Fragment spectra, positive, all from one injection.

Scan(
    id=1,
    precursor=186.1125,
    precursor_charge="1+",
    data=[(86.060,2),(87.044,20,"C4H7O2+"),(101.060,100,"C5H9O2+"),(121.967,13),(126.092,3),(144.983,2),(186.113,36,"precursor")]
)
Composition C9H16NO3+; not identified further. Estimated probability 0.99. Retention 7.2 min.

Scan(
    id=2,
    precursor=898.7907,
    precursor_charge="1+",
    data=[(81.070,47,"C6H9+"),(83.086,18,"C6H11+"),(93.070,9,"C7H9+"),(95.086,51,"C7H11+"),(97.065,5,"C6H9O+"),(97.101,8,"C7H13+"),(107.086,5,"C8H11+"),(109.101,23,"C8H13+"),(119.086,4,"C9H11+"),(121.101,17,"C9H13+"),(123.117,19,"C9H15+"),(135.117,6,"C10H15+"),(152.018,4,"C3H6NO6+"),(431.405,4),(568.636,5),(599.505,53,"C39H67O4+"),(601.519,100,"C39H69O4+"),(886.867,5)]
)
[M+NH4]+ of TG 54:5, C57H100O6 (rule-based lipid annotation). Only the total of carbons and double bonds is known. Retention 7.3 min.

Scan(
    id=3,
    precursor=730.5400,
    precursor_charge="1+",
    data=[(81.070,24,"C6H9+"),(83.086,7,"C6H11+"),(95.085,27,"C7H11+"),(107.085,4,"C8H11+"),(109.101,7,"C8H13+"),(113.000,4,"CH6O4P+"),(121.101,8,"C9H13+"),(146.109,4),(308.729,4),(601.520,100,"C39H69O4+"),(678.497,5)]
)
Composition C40H77NO8P+; not identified further. Estimated probability 0.92. Retention 7.3 min.

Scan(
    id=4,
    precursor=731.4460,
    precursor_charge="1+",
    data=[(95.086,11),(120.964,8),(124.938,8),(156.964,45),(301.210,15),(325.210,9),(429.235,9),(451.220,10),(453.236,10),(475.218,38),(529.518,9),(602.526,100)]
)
Unassigned. Retention 7.3 min.

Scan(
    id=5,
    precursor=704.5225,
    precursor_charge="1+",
    data=[(81.070,19,"C6H9+"),(83.086,8,"C6H11+"),(84.000,1),(85.101,3),(91.054,2),(93.070,3),(95.086,21,"C7H11+"),(97.101,2),(109.101,11,"C8H13+"),(121.101,2),(123.117,3),(159.866,2),(163.148,2),(169.026,10,"C4H10O5P+"),(169.039,2),(184.031,2),(239.236,2),(263.236,3),(575.504,100,"C37H67O4+")]
)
Composition C38H75NO8P+; not identified further. Estimated probability 1.00. Retention 7.3 min.

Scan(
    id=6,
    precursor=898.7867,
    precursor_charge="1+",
    data=[(79.054,6,"C6H7+"),(81.070,61,"C6H9+"),(83.086,12,"C6H11+"),(95.086,42,"C7H11+"),(96.089,6),(97.101,7,"C7H13+"),(107.086,7,"C8H11+"),(109.101,25,"C8H13+"),(121.102,8,"C9H13+"),(123.117,8,"C9H15+"),(133.101,6,"C10H13+"),(135.117,11,"C10H15+"),(149.133,6,"C11H17+"),(244.844,6),(263.239,6),(483.826,6),(599.504,42,"C39H67O4+"),(601.517,100,"C39H69O4+"),(893.256,8)]
)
triacylglycerol; TG 54:5; C57H100O6; [M+NH4]+. Retention 7.3 min.

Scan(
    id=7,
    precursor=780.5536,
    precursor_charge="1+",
    data=[(81.070,6,"C6H9+"),(86.097,40,"C5H12N+"),(95.085,6,"C7H11+"),(146.982,100,"C2H5NaO4P+"),(226.097,6),(395.355,7),(575.504,7,"C37H67O4+"),(597.483,52),(721.475,22),(780.552,38,"precursor")]
)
Likely formula C42H80NO8P ([M+Na]+, ion C42H80NNaO8P+). Likely class: Glycerophospholipids. Estimated probability 0.98. Retention 7.3 min.

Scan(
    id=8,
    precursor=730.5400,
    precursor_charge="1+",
    data=[(81.070,21,"C6H9+"),(93.070,11,"C7H9+"),(95.086,23,"C7H11+"),(109.102,8,"C8H13+"),(121.101,6,"C9H13+"),(230.750,6),(250.078,6),(497.242,6),(601.518,100,"C39H69O4+")]
)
Composition C40H77NO8P+; not identified further. Estimated probability 0.92. Retention 7.4 min.

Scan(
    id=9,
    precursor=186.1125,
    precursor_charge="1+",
    data=[(87.044,20,"C4H7O2+"),(101.060,100,"C5H9O2+"),(106.896,1),(121.966,14),(126.092,1),(144.982,2),(186.113,34,"precursor")]
)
Composition C9H16NO3+; not identified further. Estimated probability 0.99. Retention 7.4 min.

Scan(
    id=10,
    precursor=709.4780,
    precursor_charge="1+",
    data=[(77.037,3),(81.070,14,"C6H9+"),(83.086,4),(95.086,8,"C7H11+"),(99.914,4),(134.982,100,"CH5NaO4P+"),(151.077,4),(464.567,5),(575.507,17),(597.484,83),(709.473,39,"precursor")]
)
Likely formula C38H71O8P ([M+Na]+, ion C38H71NaO8P+). Estimated probability 0.98. Retention 7.4 min.
Possible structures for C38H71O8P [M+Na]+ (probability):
- CCCCCC=CCC=CCCCCCCCC(=O)OC(COC(=O)CCCCCCCCCCCCCCC)COP(=O)(O)OC: 0.30
- CCCCCC=CCC=CCCCCCCCC(=O)OCC(COP(=O)(O)OC)OC(=O)CCCCCCCCCCCCCCC (in silico): 0.05
- CCCCCCC=CCC=CCCCCCCCC(=O)OC(COC(=O)CCCCCCCCCCCCCC)COP(=O)(O)OC: 0.04
- CCCCCC=CCC=CCCCCCCCCCC(=O)OC(COC(=O)CCCCCCCCCCCCC)COP(=O)(O)OC: 0.03
- other: 0.58

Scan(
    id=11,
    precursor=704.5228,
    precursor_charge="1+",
    data=[(81.070,15,"C6H9+"),(83.086,3),(85.101,9,"C6H13+"),(93.070,3),(95.086,20,"C7H11+"),(97.101,3),(109.101,9,"C8H13+"),(113.000,3),(120.973,2),(123.117,8,"C9H15+"),(133.101,2),(169.026,7,"C4H10O5P+"),(239.236,3),(243.976,2),(263.237,2),(313.275,2),(386.974,2),(457.005,2),(514.508,2),(575.504,100,"C37H67O4+")]
)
Composition C38H75NO8P+; not identified further. Estimated probability 1.00. Retention 7.4 min.

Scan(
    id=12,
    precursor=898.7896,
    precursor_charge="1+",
    data=[(75.889,5),(79.054,7,"C6H7+"),(81.070,36,"C6H9+"),(83.086,11,"C6H11+"),(93.070,14,"C7H9+"),(95.086,31,"C7H11+"),(109.101,23,"C8H13+"),(121.101,14,"C9H13+"),(123.117,12,"C9H15+"),(135.117,9,"C10H15+"),(147.117,7,"C11H15+"),(599.502,43,"C39H67O4+"),(601.519,100,"C39H69O4+"),(892.459,7)]
)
[M+NH4]+ of TG 54:5, C57H100O6 (rule-based lipid annotation). Retention 7.4 min.

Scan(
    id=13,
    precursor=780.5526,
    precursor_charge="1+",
    data=[(81.070,6,"C6H9+"),(82.079,7),(86.096,48,"C5H12N+"),(146.982,100,"C2H5NaO4P+"),(169.935,6),(273.057,6),(433.931,6),(575.505,12,"C37H67O4+"),(597.487,60),(721.477,38,"C39H71NaO8P+"),(780.553,33,"precursor")]
)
Likely formula C42H80NO8P ([M+Na]+, ion C42H80NNaO8P+). Estimated probability 0.97. Retention 7.4 min.

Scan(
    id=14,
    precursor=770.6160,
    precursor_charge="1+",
    data=[(79.054,2),(81.070,5,"C6H9+"),(83.086,2),(90.977,9),(94.065,5,"C6H8N+"),(95.086,3),(97.101,2),(107.086,2),(119.086,3),(121.101,3),(133.101,2),(158.964,11),(226.952,20),(250.253,7,"C17H32N+"),(262.253,100,"C18H32N+"),(280.263,6,"C18H34NO+"),(310.310,2),(362.926,7),(572.540,18,"C38H70NO2+"),(574.560,3),(590.551,8,"C38H72NO3+"),(752.596,2)]
)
Lipid HexCer 38:2;O3 (C44H83NO9, [M+H]+); chains and positions are not fixed. Estimated probability 0.97. Retention 7.5 min.

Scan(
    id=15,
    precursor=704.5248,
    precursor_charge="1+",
    data=[(78.916,1),(81.070,16,"C6H9+"),(83.086,9,"C6H11+"),(85.101,2),(93.070,2),(95.086,19,"C7H11+"),(97.101,7,"C7H13+"),(107.085,2),(109.101,10,"C8H13+"),(123.117,3),(133.101,2),(169.026,3),(340.715,2),(359.949,2),(464.292,2),(542.932,2),(575.504,100,"C37H67O4+"),(596.737,2)]
)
Composition C38H75NO8P+; not identified further. Likely class: Glycerophospholipids. Estimated probability 1.00. Retention 7.5 min.

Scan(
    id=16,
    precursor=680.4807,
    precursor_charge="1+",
    data=[(150.979,1),(209.191,1),(290.208,2),(327.078,10,"C18H16O4P+"),(383.141,21,"C22H24O4P+"),(439.203,41,"C26H32O4P+"),(487.809,2),(495.266,100,"C30H40O4P+"),(517.328,2),(551.329,51,"C34H48O4P+"),(607.300,3),(607.392,57,"C38H56O4P+"),(663.456,28,"C42H64O4P+")]
)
[M+NH4]+ of C42H63O4P: Tris(2,4-di-tert-butylphenyl)phosphate, CC(C)(C)c1ccc(OP(=O)(Oc2ccc(C(C)(C)C)cc2C(C)(C)C)Oc2ccc(C(C)(C)C)cc2C(C)(C)C)c(C(C)(C)C)c1, or an isomer much like it. Likely class: Organic phosphoric acids and derivatives. Estimated probability 0.92. Retention 7.5 min.
Possible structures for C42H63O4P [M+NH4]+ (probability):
- Tris(2,4-di-tert-butylphenyl)phosphate, CC(C)(C)c1ccc(OP(=O)(Oc2ccc(C(C)(C)C)cc2C(C)(C)C)Oc2ccc(C(C)(C)C)cc2C(C)(C)C)c(C(C)(C)C)c1: 0.42
- other: 0.58

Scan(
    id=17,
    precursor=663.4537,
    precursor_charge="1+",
    data=[(115.955,1),(175.846,1),(203.840,1),(327.078,20),(383.140,39,"C22H24O4P+"),(439.204,61,"C26H32O4P+"),(495.266,100,"C30H40O4P+"),(551.330,49,"C34H48O4P+"),(607.392,31,"C38H56O4P+"),(663.447,8,"precursor")]
)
Tris(2,4-di-tert-butylphenyl)phosphate, C42H63O4P, [M+H]+, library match (level 2). SMILES CC(C)(C)c1ccc(OP(=O)(Oc2ccc(C(C)(C)C)cc2C(C)(C)C)Oc2ccc(C(C)(C)C)cc2C(C)(C)C)c(C(C)(C)C)c1 Stereochemistry is not determined. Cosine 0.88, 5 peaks. Possibly an in-source product of scan 16. Retention 7.5 min.

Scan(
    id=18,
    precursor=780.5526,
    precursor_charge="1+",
    data=[(83.086,6,"C6H11+"),(86.097,36,"C5H12N+"),(133.101,5,"C10H13+"),(146.982,100,"C2H5NaO4P+"),(207.100,6,"C10H16NaO3+"),(575.502,7),(597.486,59),(721.479,35,"C39H71NaO8P+"),(780.549,37,"precursor")]
)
Likely formula C42H80NO8P ([M+Na]+, ion C42H80NNaO8P+). Estimated probability 0.97. Retention 7.5 min.

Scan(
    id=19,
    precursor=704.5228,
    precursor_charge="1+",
    data=[(81.070,16,"C6H9+"),(83.085,7,"C6H11+"),(85.101,4),(93.070,2),(95.086,26,"C7H11+"),(109.101,11,"C8H13+"),(123.117,6,"C9H15+"),(169.026,8,"C4H10O5P+"),(239.238,2),(575.413,3),(575.504,100,"C37H67O4+")]
)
Composition C38H75NO8P+; not identified further. Likely class: Glycerophospholipids. Estimated probability 1.00. Retention 7.5 min.

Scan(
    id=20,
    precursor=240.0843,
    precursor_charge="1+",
    data=[(77.073,1),(87.044,79,"C4H7O2+"),(115.090,2),(158.081,28,"C7H12NO3+"),(172.097,100,"C8H14NO3+"),(240.084,11,"precursor")]
)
Composition C9H15NNaO5+; not identified further. Another ion of the same compound would help confirm this. Estimated probability 0.94. Retention 7.6 min.

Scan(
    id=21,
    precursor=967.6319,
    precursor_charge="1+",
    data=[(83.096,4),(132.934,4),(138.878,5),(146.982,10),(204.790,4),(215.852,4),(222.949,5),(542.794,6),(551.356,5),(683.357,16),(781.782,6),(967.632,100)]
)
Not annotated. Retention 7.7 min.

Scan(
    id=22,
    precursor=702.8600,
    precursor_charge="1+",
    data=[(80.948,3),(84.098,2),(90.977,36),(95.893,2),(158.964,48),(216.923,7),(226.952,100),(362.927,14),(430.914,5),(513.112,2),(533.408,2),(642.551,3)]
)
Not annotated. Retention 7.7 min.

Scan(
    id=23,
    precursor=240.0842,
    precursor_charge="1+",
    data=[(86.060,6,"C4H8NO+"),(87.044,75,"C4H7O2+"),(124.087,3),(158.081,32,"C7H12NO3+"),(172.097,100,"C8H14NO3+"),(175.985,1),(180.063,2),(206.889,3),(229.905,2),(234.884,1),(240.084,16,"precursor")]
)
Composition C9H15NNaO5+; not identified further. Another ion of the same compound would help confirm this. Estimated probability 0.94. Retention 7.7 min.

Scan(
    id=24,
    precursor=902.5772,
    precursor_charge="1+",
    data=[(81.070,22,"C6H9+"),(83.086,3),(91.054,4,"C7H7+"),(93.070,4),(95.085,19,"C7H11+"),(109.101,6,"C8H13+"),(122.060,4,"C7H8NO+"),(123.116,5,"C9H15+"),(133.915,4),(199.791,4),(220.037,9,"C7H11NO5P+"),(248.905,4),(263.234,3),(268.057,4),(336.313,5),(599.504,100,"C39H67O4+"),(746.886,4)]
)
Composition C47H85NO13P+; not identified further. Estimated probability 0.98. Retention 7.8 min.

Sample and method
Source: Zea mays
Instrument: Q-Exactive
Preparation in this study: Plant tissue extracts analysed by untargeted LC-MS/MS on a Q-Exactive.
Material: root
Time: time point T2
Treatment: uninoculated control
Project: Corn Time Laps II
Keywords: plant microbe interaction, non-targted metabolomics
